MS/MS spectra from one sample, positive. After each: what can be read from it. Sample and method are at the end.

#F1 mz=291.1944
strong (>30%): 291.1941 [C18H27O3+ precursor] 93.0699 [C7H9+]
medium (5-30%): 121.1010 [C9H13+] 107.0854 [C8H11+] 81.0699 [C6H9+] 79.0541 [C6H7+] 135.1168 [C10H15+] 119.0851 [C9H11+] 273.1846 [C18H25O2+] 245.1896 95.0852 [C7H11+] 67.0544 [C5H7+] 107.0491 [C7H7O+] 111.0802 [C7H11O+] 149.1326 [C11H17+] 179.1059 [C11H15O2+] 242.2474 147.1168 [C11H15+]
Best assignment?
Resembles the [M+H]+ spectrum of FA 18:4 (m/z 277.2162); the precursor differs by +O -H2. 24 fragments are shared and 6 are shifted. Formula C18H26O3, [M+H]+. The link is tentative. tR 5.1 min.

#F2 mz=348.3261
strong (>30%): 348.3253 [C23H42NO+ precursor] 91.0542 [C7H7+]
medium (5-30%): 256.2629 [C16H34NO+] 58.0654 [C3H8N+]
weak (<5%): 58.9318 55.0709
What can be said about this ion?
Likely formula C23H42NO ([M]+, ion C23H42NO+). Likely class: Benzene and substituted derivatives. Confidence 0.95. tR 5.3 min.
Ranked candidates for C23H42NO [M]+: C[N+](C)(CCCCCCCCCCCCCCO)Cc1ccccc1 (in silico) 0.18; other 0.82

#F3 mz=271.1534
strong (>30%): 133.1009 [C10H13+] 151.1113 [C10H15O+] 109.1009 [C8H13+] 192.9104 84.9598 248.9000
medium (5-30%): 107.0854 [C8H11+] 271.1533 [C14H23O5+ precursor] 220.9056 91.0543 [C7H7+] 105.0701 [C8H9+] 67.0545 [C5H7+] 81.0699 [C6H9+] 174.8996 93.0699 [C7H9+] 69.0702 [C5H9+] 215.1280 [C11H19O4+] 253.1414
Identity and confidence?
Ion formula C14H23O5+; adduct and structure open. Confidence 0.98. tR 5.8 min.

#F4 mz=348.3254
strong (>30%): 348.3259 [C23H42NO+ precursor] 91.0541 [C7H7+]
medium (5-30%): 136.1120 [C9H14N+] 211.2052 [C14H27O+] 97.1011 [C7H13+] 83.0855 [C6H11+] 69.0700 [C5H9+] 240.2680 [C16H34N+] 55.0546 [C4H7+]
weak (<5%): 256.2638 [C16H34NO+] 212.2094 95.0855 [C7H11+] 58.0656 [C3H8N+] 111.1163 [C8H15+] 251.9637 57.0701 [C4H9+] 121.1006 [C9H13+] 59.9480
Which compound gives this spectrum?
Ion formula C23H42NO+; adduct and structure open. Likely class: Benzene and substituted derivatives. Confidence 1.00. tR 5.8 min.

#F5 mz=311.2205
strong (>30%): 293.2104 [C18H29O3+] 71.0857
medium (5-30%): 99.0802 [C6H11O+] 195.1383 81.0698 [C6H9+] 67.0547 275.2013 [C18H27O2+] 137.0958 [C9H13O+] 97.1011 [C7H13+] 302.3683 111.0807 [C7H11O+] 133.1016 [C10H13+] 115.8745 59.0456 55.0547
Best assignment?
Tentative: FA 18:3;O2 (C18H30O4, [M+H]+). Compound class: fatty acid. tR 5.9 min.

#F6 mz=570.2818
strong (>30%): 385.2730 [C25H37O3+] 79.0543 [C6H7+] 67.0545 [C5H7+] 93.0697 [C7H9+]
medium (5-30%): 91.0540 [C7H7+] 81.0699 [C6H9+] 95.0853 [C7H11+] 119.0853 [C9H11+] 386.2751 105.0696 [C8H9+] 88.0389 [C3H6NO2+] 107.0852 [C8H11+] 131.0851 [C10H11+] 109.1016 [C8H13+] 55.0545 [C4H7+] 145.1009 [C11H13+] 121.1007 [C9H13+] 159.0648 [C7H11O4+]
Annotation?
Ion formula C28H45NO9P+; adduct and structure open. Likely class: Glycerophospholipids. Confidence 1.00. tR 5.9 min.

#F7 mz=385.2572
strong (>30%): 133.1009 [C10H13+] 109.1010 [C8H13+] 81.0700 [C6H9+] 151.1116 [C10H15O+] 91.0539 [C7H7+] 293.2095 [C18H29O3+] 125.0959 [C8H13O+] 67.0545 [C5H7+] 107.0853 [C8H11+] 105.0696 [C8H9+] 93.0698 [C7H9+] 95.0854 [C7H11+] 147.1165 [C11H15+] 275.1999 [C18H27O2+] 173.1172 [C9H17O3+] 211.1330 [C12H19O3+] 367.2473 [C21H35O5+]
medium (5-30%): 119.0853 [C9H11+]
Identity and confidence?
Ion formula C21H37O6+; adduct and structure open. Confidence 0.99. tR 6.0 min.

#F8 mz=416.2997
strong (>30%): 85.0284 [C4H5O2+]
medium (5-30%): 60.0811 [C3H10N+] 145.0489 [C6H9O4+]
weak (<5%): 119.0856 [C9H11+]
Which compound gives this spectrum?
[M+H]+ of CAR 15:1;O2, C22H41NO6 (rule-based lipid annotation). The places of the oxygens and of any double bond are not determined. tR 6.0 min.

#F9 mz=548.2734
strong (>30%): 505.2317 [C25H39NaO7P+] 487.2208 [C25H37NaO6P+]
medium (5-30%): 195.0020 [C3H9NaO6P+] 120.9660 548.2712 [C27H44NNaO7P+ precursor] 104.1067 [C5H14NO+] 425.2635 145.9978 [C2H6NNaO3P+] 184.0730 506.2362 176.9922 [C3H7NaO5P+] 407.2559 86.0964 [C5H12N+]
weak (<5%): 67.0545 [C5H7+] 107.0855 81.0698 95.0855 79.0545
What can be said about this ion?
Ion formula C27H44NNaO7P+; adduct and structure open. Likely class: Glycerophospholipids. Confidence 0.94. tR 6.0 min.

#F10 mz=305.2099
strong (>30%): 91.0541 [C7H7+] 305.2099 [C19H29O3+ precursor] 136.1121 107.0490 [C7H7O+] 177.1269 [C12H17O+] 93.0698 [C7H9+] 71.0859 [C5H11+] 149.0963 [C10H13O+] 273.1845 [C18H25O2+] 135.0798 [C9H11O+] 95.0853 [C7H11+]
medium (5-30%): 163.1113 [C11H15O+] 81.0700 [C6H9+] 157.1008 [C12H13+] 151.1118 [C10H15O+] 175.1116 [C12H15O+] 99.0801 [C6H11O+] 131.0854 [C10H11+]
Which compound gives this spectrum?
Ion formula C19H29O3+; adduct and structure open. Confidence 1.00. tR 6.0 min.

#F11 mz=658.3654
strong (>30%): 184.0728 86.0963 [C5H12N+] 475.3005 146.9818 [C2H5NaO4P+]
medium (5-30%): 599.2988 124.9993 224.0452 [C8H12NNaO3P+] 265.1669 185.8789 56.0269
What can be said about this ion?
Ion formula C31H58NNaO10P+; adduct and structure open. Likely class: Glycerophospholipids. Confidence 0.99. tR 6.4 min.

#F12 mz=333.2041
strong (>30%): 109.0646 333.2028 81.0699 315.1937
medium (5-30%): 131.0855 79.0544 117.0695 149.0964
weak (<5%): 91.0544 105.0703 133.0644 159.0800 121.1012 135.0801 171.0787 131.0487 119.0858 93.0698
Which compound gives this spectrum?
No confident match or formula. tR 6.4 min.

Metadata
Species: Mus musculus
Mass spectrometer: Q Exactive
Preparation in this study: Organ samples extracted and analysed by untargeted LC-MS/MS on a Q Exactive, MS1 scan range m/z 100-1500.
Sex: female
Title: ABX 3D Mouse Plates 22-28
